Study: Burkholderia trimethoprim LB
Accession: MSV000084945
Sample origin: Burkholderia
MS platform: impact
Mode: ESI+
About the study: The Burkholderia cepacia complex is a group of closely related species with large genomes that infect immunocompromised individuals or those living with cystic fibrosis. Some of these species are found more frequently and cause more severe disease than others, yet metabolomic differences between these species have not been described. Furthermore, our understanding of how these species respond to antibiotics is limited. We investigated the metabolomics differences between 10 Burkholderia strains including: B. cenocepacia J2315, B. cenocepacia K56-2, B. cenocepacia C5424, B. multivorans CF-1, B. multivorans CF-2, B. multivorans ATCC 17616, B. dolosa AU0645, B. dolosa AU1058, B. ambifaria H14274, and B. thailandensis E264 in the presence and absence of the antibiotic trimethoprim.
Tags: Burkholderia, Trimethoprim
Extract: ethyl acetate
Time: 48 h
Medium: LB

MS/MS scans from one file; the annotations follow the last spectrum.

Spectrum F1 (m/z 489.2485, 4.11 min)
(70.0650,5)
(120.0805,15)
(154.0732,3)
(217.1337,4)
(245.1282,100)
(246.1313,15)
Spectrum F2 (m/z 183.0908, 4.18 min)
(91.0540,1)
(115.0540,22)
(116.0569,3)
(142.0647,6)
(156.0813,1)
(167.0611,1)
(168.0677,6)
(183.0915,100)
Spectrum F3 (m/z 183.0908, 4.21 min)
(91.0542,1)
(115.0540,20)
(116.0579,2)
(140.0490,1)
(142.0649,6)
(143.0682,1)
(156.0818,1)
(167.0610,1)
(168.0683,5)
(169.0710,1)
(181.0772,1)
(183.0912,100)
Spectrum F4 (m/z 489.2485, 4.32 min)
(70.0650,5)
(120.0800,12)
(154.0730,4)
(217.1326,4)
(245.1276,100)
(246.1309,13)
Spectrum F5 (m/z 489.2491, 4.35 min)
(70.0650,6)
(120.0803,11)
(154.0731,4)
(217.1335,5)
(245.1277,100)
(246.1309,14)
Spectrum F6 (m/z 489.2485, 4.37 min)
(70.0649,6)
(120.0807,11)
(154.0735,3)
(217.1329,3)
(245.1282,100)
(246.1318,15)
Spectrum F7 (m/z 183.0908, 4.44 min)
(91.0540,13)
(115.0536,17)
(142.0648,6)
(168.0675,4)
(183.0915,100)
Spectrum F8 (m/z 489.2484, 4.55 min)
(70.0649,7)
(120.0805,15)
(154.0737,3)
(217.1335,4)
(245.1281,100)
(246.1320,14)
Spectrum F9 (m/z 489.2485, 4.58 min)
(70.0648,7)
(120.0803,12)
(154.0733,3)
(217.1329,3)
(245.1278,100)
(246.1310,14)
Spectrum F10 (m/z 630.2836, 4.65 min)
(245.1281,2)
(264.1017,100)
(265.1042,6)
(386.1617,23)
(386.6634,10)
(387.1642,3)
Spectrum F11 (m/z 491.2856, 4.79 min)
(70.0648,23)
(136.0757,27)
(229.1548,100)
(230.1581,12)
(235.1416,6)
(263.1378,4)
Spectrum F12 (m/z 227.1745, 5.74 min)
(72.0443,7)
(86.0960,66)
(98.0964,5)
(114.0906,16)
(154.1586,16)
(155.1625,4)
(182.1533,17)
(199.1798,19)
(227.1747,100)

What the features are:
F1 (489.2485): Ion formula C28H33N4O4+; adduct and structure open. Class: Carboxylic acids and derivatives.
Annotated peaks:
- 245.1282 C14H17N2O2+
- 120.0805 C8H10N+
- 70.0650 C4H8N+
F2 (183.0908): [M+H]+ of C12H10N2: Harman, Cc1nccc2c1[nH]c1ccccc12. Class: Harmala alkaloids.
Chance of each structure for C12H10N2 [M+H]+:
- 93% Harman, Cc1nccc2c1[nH]c1ccccc12
- 7% something else
Annotated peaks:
- 183.0915 C12H11N2+ (precursor)
- 168.0677 C11H8N2+•
- 156.0813 C11H10N+ (HCN lost)
- 142.0647 C10H8N+ (C2H3N lost)
- 115.0540 C9H7+ (C3H4N2 lost)
- 91.0540 C7H7+ (C5H4N2 lost)
F3 (183.0908): [M+H]+ of C12H10N2: Harman, Cc1nccc2c1[nH]c1ccccc12. Class: Harmala alkaloids.
Chance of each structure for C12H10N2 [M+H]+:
- 93% Harman, Cc1nccc2c1[nH]c1ccccc12
- 7% something else
Annotated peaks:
- 183.0912 C12H11N2+ (precursor)
- 168.0683 C11H8N2+•
- 167.0610 C11H7N2+ (CH4 lost)
- 142.0649 C10H8N+ (C2H3N lost)
- 140.0490 C10H6N+ (C2H5N lost)
- 115.0540 C9H7+ (C3H4N2 lost)
- 91.0542 C7H7+ (C5H4N2 lost)
F4 (489.2485): Ion formula C28H33N4O4+; adduct and structure open. Class: Carboxylic acids and derivatives.
Annotated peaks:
- 245.1276 C14H17N2O2+
- 120.0800 C8H10N+
- 70.0650 C4H8N+
F5 (489.2491): Ion formula C28H33N4O4+; adduct and structure open. Class: Carboxylic acids and derivatives.
Annotated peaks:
- 245.1277 C14H17N2O2+
- 217.1335 C13H17N2O+
- 120.0803 C8H10N+
- 70.0650 C4H8N+
F6 (489.2485): Ion formula C28H33N4O4+; adduct and structure open. Class: Carboxylic acids and derivatives.
Annotated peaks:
- 245.1282 C14H17N2O2+
- 120.0807 C8H10N+
- 70.0649 C4H8N+
F7 (183.0908): Ion formula C12H11N2+; adduct and structure open.
Annotated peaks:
- 183.0915 C12H11N2+ (precursor)
- 168.0675 C11H8N2+•
- 142.0648 C10H8N+ (C2H3N lost)
- 115.0536 C9H7+ (C3H4N2 lost)
- 91.0540 C7H7+ (C5H4N2 lost)
F8 (489.2484): Ion formula C28H33N4O4+; adduct and structure open. Class: Carboxylic acids and derivatives.
Annotated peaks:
- 245.1281 C14H17N2O2+
- 217.1335 C13H17N2O+
- 120.0805 C8H10N+
- 70.0649 C4H8N+
F9 (489.2485): Ion formula C28H33N4O4+; adduct and structure open. Class: Carboxylic acids and derivatives.
Annotated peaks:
- 245.1278 C14H17N2O2+
- 120.0803 C8H10N+
- 70.0648 C4H8N+
F10 (630.2836): Not annotated.
F11 (491.2856): Ion formula C25H39N4O6+; adduct and structure open. Class: Carboxylic acids and derivatives.
Annotated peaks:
- 263.1378 C14H19N2O3+
- 229.1548 C11H21N2O3+
- 136.0757 C8H10NO+
- 70.0648 C4H8N+
F12 (227.1745): Ion formula C12H23N2O2+; adduct and structure open. Class: Carboxylic acids and derivatives.
Annotated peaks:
- 227.1747 C12H23N2O2+ (precursor)
- 199.1798 C11H23N2O+ (CO lost)
- 182.1533 C11H20NO+ (CH3NO lost)
- 154.1586 C10H20N+ (C2H3NO2 lost)
- 114.0906 C6H12NO+
- 98.0964 C6H12N+
- 86.0960 C5H12N+
- 72.0443 C3H6NO+
